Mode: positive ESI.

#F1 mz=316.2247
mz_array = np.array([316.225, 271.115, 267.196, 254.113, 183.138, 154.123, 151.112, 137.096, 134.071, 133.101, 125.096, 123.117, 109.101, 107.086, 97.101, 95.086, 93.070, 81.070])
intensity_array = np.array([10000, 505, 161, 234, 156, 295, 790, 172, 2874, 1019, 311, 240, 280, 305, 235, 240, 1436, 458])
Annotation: The ion is C18H31NNaO2+. This ion alone may not settle the call. Confidence 0.96. Retention time: 611 s.
Peaks:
- 316.225 precursor
- 183.138 C11H19O2+
- 154.123 C9H16NO+
- 151.112 C10H15O+
- 137.096 C9H13O+
- 133.101 C10H13+
- 125.096 C8H13O+
- 123.117 C9H15+
- 109.101 C8H13+
- 107.086 C8H11+
- 97.101 C7H13+
- 95.086 C7H11+
- 93.070 C7H9+
- 81.070 C6H9+

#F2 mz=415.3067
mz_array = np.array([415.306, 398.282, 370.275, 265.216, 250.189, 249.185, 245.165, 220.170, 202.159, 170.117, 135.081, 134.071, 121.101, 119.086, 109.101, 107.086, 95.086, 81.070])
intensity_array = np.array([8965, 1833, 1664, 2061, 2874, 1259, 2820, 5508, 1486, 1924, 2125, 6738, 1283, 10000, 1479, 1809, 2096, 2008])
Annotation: Tentative composition C24H39N4O2+. Confidence 0.80. Retention time: 613 s.
Peaks:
- 415.306 precursor
- 265.216 C17H29O2+
- 249.185 C16H25O2+
- 245.165 C15H21N2O+
- 220.170 C14H22NO+
- 202.159 C14H20N+
- 170.117 C9H16NO2+
- 135.081 C9H11O+
- 134.071 C7H8N3+
- 121.101 C9H13+
- 119.086 C9H11+
- 109.101 C8H13+
- 107.086 C8H11+
- 95.086 C7H11+
- 81.070 C6H9+
Structure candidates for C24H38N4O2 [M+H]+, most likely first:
- Cc1nnn(CC(=O)C2CCC3C4CCC5CC(C)(O)CCC5(C)C4CCC23C)n1 (0.19)
- C=C(Cn1ncnn1)C1CCC2C3CCC4CC(O)(COC)CCC4C3CCC12C (0.06)
- Cc1nnnn1CC(=O)C1CCC2C3CCC4CC(C)(O)CCC4(C)C3CCC12C (0.05)
- other (0.70)

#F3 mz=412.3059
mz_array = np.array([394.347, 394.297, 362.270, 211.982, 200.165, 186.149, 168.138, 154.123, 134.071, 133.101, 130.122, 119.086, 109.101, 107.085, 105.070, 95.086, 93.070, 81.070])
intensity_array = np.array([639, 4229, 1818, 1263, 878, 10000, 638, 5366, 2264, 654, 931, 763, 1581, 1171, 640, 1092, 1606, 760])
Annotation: Ion C23H42NO5+, likely [M+H]+ of C23H41NO5; structure open. Confidence 0.93. Retention time: 623 s.
Peaks:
- 394.297 C23H40NO4+
- 362.270 C22H36NO3+
- 200.165 C11H22NO2+
- 186.149 C10H20NO2+
- 168.138 C10H18NO+
- 154.123 C9H16NO+
- 133.101 C10H13+
- 130.122 C7H16NO+
- 119.086 C9H11+
- 109.101 C8H13+
- 107.085 C8H11+
- 105.070 C8H9+
- 95.086 C7H11+
- 93.070 C7H9+
- 81.070 C6H9+

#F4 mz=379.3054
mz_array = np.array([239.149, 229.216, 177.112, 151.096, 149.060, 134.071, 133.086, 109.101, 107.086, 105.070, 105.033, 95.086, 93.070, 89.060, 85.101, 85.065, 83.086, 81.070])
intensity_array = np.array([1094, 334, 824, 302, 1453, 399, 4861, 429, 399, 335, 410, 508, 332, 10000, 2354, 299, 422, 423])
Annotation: The ion is C20H43O6+. Class: Organooxygen compounds. Confidence 1.00. Retention time: 626 s.
Peaks:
- 239.149 C10H23O6+
- 177.112 C8H17O4+
- 133.086 C6H13O3+
- 109.101 C8H13+
- 105.033 C7H5O+
- 95.086 C7H11+
- 89.060 C4H9O2+
- 85.101 C6H13+
- 83.086 C6H11+
- 81.070 C6H9+

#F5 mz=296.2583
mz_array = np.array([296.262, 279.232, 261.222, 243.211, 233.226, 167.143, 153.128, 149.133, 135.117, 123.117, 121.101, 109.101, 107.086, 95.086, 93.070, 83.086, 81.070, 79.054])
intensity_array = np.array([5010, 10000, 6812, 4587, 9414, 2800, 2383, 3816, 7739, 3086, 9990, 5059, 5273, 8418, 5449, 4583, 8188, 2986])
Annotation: Unassigned. Retention time: 627 s.

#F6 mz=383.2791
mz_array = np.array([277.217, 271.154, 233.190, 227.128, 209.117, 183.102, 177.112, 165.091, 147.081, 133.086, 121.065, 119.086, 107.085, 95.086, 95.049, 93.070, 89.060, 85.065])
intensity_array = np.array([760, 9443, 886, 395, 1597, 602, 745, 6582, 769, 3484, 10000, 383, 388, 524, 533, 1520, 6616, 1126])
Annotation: The ion is C22H39O5+. Class: Benzene and substituted derivatives. Confidence 1.00. Retention time: 630 s.
Peaks:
- 277.217 C18H29O2+
- 271.154 C14H23O5+
- 233.190 C16H25O+
- 209.117 C12H17O3+
- 183.102 C10H15O3+
- 165.091 C10H13O2+
- 147.081 C10H11O+
- 121.065 C8H9O+
- 95.086 C7H11+
- 95.049 C6H7O+
- 93.070 C7H9+
- 85.065 C5H9O+

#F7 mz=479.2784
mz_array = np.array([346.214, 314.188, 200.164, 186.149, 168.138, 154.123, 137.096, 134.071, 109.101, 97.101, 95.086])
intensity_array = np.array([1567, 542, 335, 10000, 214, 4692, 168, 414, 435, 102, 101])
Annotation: No confident match or formula. Retention time: 631 s.

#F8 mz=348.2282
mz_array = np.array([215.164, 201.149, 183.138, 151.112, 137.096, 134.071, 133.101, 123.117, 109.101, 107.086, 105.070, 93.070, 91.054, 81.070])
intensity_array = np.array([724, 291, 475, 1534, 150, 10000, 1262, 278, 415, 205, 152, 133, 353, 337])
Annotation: Level 4: C19H29N3O3 | [M+H]+. Retention time: 632 s.
Peaks:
- 215.164 C12H23O3+
- 183.138 C11H19O2+
- 151.112 C10H15O+
- 134.071 C7H8N3+
- 133.101 C10H13+
- 109.101 C8H13+

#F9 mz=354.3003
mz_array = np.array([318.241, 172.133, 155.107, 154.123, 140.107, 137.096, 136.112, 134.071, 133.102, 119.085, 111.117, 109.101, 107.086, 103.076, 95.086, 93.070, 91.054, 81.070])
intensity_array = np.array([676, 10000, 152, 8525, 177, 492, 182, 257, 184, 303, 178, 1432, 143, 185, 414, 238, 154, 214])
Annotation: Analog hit: GABA-C12:0 | CCCCCCCCCCCC(=O)NCCCC(=O)O | [M+H]+ | delta +68.0626 | +C5H8. That gives C21H39NO3 ([M+H]+). The link is tentative. Retention time: 642 s.
Peaks:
- 172.133 C9H18NO2+
- 155.107 C9H15O2+
- 154.123 C9H16NO+
- 137.096 C9H13O+
- 109.101 C8H13+
- 95.086 C7H11+
- 81.070 C6H9+

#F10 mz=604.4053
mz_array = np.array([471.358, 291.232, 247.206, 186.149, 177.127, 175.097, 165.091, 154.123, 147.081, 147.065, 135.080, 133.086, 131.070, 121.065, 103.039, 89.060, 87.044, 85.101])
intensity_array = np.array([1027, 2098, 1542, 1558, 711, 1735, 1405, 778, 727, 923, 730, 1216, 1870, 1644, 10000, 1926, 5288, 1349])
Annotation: The ion is C31H58NO10+. Class: Phenol ethers. Confidence 1.00. Retention time: 643 s.
Peaks:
- 291.232 C19H31O2+
- 247.206 C17H27O+
- 186.149 C10H20NO2+
- 177.127 C12H17O+
- 175.097 C8H15O4+
- 165.091 C10H13O2+
- 154.123 C9H16NO+
- 147.081 C10H11O+
- 147.065 C6H11O4+
- 135.080 C9H11O+
- 133.086 C6H13O3+
- 131.070 C6H11O3+
- 121.065 C8H9O+
- 103.039 C4H7O3+
- 89.060 C4H9O2+
- 87.044 C4H7O2+
- 85.101 C6H13+

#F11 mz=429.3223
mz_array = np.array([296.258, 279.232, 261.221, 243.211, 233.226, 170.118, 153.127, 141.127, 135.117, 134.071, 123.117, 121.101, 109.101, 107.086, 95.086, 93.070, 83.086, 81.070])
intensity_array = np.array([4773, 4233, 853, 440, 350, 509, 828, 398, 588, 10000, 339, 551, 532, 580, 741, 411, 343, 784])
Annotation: Tentative composition C25H41N4O2+. Confidence 0.65. Retention time: 648 s.
Peaks:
- 296.258 C18H34NO2+
- 279.232 C18H31O2+
- 261.221 C18H29O+
- 243.211 C18H27+
- 170.118 C9H16NO2+
- 153.127 C10H17O+
- 135.117 C10H15+
- 134.071 C7H8N3+
- 121.101 C9H13+
- 109.101 C8H13+
- 107.086 C8H11+
- 95.086 C7H11+
- 93.070 C7H9+
- 81.070 C6H9+

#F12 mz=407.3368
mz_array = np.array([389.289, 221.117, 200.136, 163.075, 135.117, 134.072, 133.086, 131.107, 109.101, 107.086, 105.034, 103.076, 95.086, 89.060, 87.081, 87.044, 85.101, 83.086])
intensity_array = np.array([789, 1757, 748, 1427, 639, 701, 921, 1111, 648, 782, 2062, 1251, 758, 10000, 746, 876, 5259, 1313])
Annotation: Ion C22H47O6+, likely [M+H]+ of C22H46O6; structure open. Class: Organooxygen compounds. Confidence 0.91. Retention time: 653 s.
Peaks:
- 135.117 C10H15+
- 131.107 C7H15O2+
- 109.101 C8H13+
- 107.086 C8H11+
- 105.034 C7H5O+
- 103.076 C5H11O2+
- 95.086 C7H11+
- 87.081 C5H11O+
- 87.044 C4H7O2+
- 85.101 C6H13+
- 83.086 C6H11+

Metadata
Source given for the study: environmental samples
Instrument: Q Exactive
Material: reef water dissolved organic matter
Setting: coral reef
Study: Moorea2021 Diel PearlJam Recharge
